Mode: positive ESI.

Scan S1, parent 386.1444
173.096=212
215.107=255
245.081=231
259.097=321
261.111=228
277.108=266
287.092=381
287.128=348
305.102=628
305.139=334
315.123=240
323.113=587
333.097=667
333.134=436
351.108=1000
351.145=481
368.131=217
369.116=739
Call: Ion C17H24NO9+, likely [M+NH4]+ of C17H20O9; structure open. Retention 186 s.
Peak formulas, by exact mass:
- 173.096 C12H13O+
- 215.107 C14H15O2+
- 245.081 C14H13O4+
- 259.097 C15H15O4+
- 277.108 C15H17O5+
- 287.092 C16H15O5+
- 305.102 C16H17O6+
- 323.113 C16H19O7+
- 333.097 C17H17O7+
- 351.108 C17H19O8+

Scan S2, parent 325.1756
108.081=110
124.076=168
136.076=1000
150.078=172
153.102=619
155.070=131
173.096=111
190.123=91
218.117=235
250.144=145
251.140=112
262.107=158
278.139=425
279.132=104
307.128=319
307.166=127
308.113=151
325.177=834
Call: Best ion formula, uncertain: C16H25N2O5+. Retention 185 s.
Peak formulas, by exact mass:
- 108.081 C7H10N+
- 124.076 C7H10NO+
- 136.076 C8H10NO+
- 153.102 C8H13N2O+
- 155.070 C8H11O3+
- 173.096 C12H13O+
- 190.123 C12H16NO+
- 218.117 C13H16NO2+
- 250.144 C14H20NO3+
- 251.140 C13H19N2O3+
- 278.139 C15H20NO4+
- 307.166 C16H23N2O4+
- 325.177 C16H25N2O5+ precursor

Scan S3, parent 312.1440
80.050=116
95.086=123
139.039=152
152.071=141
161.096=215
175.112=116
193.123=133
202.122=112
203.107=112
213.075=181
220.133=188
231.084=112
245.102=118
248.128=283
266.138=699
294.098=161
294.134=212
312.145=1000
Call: Formula C15H21NO6, ion [M+H]+. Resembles 3-Pyrrolidineacetic acid, 2-carboxy-4-[(1Z,3E,5R)-5-carboxy-1-methyl-1,3-hexadien-1-yl]-, (2S,3S,4S)- (N1CC(C(C)=CC=CC(C)C(=O)O)C(CC(=O)O)C1C(=O)O) but not peak for peak; possibly an isomer. Retention 186 s.
Peak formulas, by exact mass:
- 80.050 C5H6N+
- 95.086 C7H11+
- 152.071 C8H10NO2+
- 161.096 C11H13O+
- 175.112 C12H15O+
- 193.123 C12H17O2+
- 202.122 C13H16NO+
- 203.107 C13H15O2+
- 220.133 C13H18NO2+
- 248.128 C14H18NO3+
- 266.138 C14H20NO4+
- 294.134 C15H20NO5+
- 312.145 C15H22NO6+ precursor

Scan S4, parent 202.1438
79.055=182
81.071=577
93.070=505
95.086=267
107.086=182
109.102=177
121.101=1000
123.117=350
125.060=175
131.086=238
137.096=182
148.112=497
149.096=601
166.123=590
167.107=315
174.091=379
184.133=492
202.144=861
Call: Ion C10H20NO3+, likely [M+H]+ of C10H19NO3; structure open. Retention 189 s.
Peak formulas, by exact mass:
- 79.055 C6H7+
- 81.071 C6H9+
- 93.070 C7H9+
- 95.086 C7H11+
- 107.086 C8H11+
- 109.102 C8H13+
- 121.101 C9H13+
- 123.117 C9H15+
- 125.060 C7H9O2+
- 131.086 C10H11+
- 137.096 C9H13O+
- 148.112 C10H14N+
- 149.096 C10H13O+
- 166.123 C10H16NO+
- 167.107 C10H15O2+
- 184.133 C10H18NO2+
- 202.144 C10H20NO3+ precursor

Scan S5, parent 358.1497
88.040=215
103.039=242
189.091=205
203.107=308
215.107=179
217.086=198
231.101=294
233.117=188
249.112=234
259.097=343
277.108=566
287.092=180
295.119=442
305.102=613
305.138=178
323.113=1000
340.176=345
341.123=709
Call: The ion is C16H24NO8+. Retention 189 s.
Peak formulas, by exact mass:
- 103.039 C4H7O3+
- 189.091 C12H13O2+
- 203.107 C13H15O2+
- 215.107 C14H15O2+
- 217.086 C13H13O3+
- 231.101 C14H15O3+
- 233.117 C14H17O3+
- 249.112 C14H17O4+
- 259.097 C15H15O4+
- 277.108 C15H17O5+
- 287.092 C16H15O5+
- 295.119 C15H19O6+
- 305.102 C16H17O6+
- 323.113 C16H19O7+
- 341.123 C16H21O8+

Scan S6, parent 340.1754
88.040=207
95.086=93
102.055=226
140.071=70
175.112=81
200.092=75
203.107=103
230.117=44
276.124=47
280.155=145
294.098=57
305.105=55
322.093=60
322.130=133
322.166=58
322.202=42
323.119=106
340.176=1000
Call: The ion is C17H26NO6+. Retention 185 s.
Peak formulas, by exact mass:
- 88.040 C3H6NO2+
- 95.086 C7H11+
- 102.055 C4H8NO2+
- 140.071 C7H10NO2+
- 175.112 C12H15O+
- 200.092 C9H14NO4+
- 203.107 C13H15O2+
- 230.117 C14H16NO2+
- 276.124 C15H18NO4+
- 280.155 C15H22NO4+
- 322.166 C17H24NO5+
- 340.176 C17H26NO6+ precursor

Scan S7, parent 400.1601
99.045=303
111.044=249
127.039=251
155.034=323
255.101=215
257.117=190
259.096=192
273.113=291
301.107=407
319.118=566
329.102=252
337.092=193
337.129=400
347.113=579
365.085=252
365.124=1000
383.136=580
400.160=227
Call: The ion is C18H26NO9+. Retention 192 s.
Peak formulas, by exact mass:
- 99.045 C5H7O2+
- 111.044 C6H7O2+
- 127.039 C6H7O3+
- 155.034 C7H7O4+
- 255.101 C16H15O3+
- 257.117 C16H17O3+
- 259.096 C15H15O4+
- 273.113 C16H17O4+
- 301.107 C17H17O5+
- 319.118 C17H19O6+
- 329.102 C18H17O6+
- 337.092 C16H17O8+
- 337.129 C17H21O7+
- 347.113 C18H19O7+
- 365.124 C18H21O8+
- 383.136 C18H23O9+
- 400.160 C18H26NO9+ precursor

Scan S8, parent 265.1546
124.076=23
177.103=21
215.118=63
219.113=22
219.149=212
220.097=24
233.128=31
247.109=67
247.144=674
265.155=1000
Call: The ion is C14H21N2O3+. Retention 187 s.
Peak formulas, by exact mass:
- 215.118 C13H15N2O+
- 219.149 C13H19N2O+
- 233.128 C13H17N2O2+
- 247.144 C14H19N2O2+
- 265.155 C14H21N2O3+ precursor

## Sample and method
Source given for the study: environmental samples
Instrument: Q Exactive
Preparation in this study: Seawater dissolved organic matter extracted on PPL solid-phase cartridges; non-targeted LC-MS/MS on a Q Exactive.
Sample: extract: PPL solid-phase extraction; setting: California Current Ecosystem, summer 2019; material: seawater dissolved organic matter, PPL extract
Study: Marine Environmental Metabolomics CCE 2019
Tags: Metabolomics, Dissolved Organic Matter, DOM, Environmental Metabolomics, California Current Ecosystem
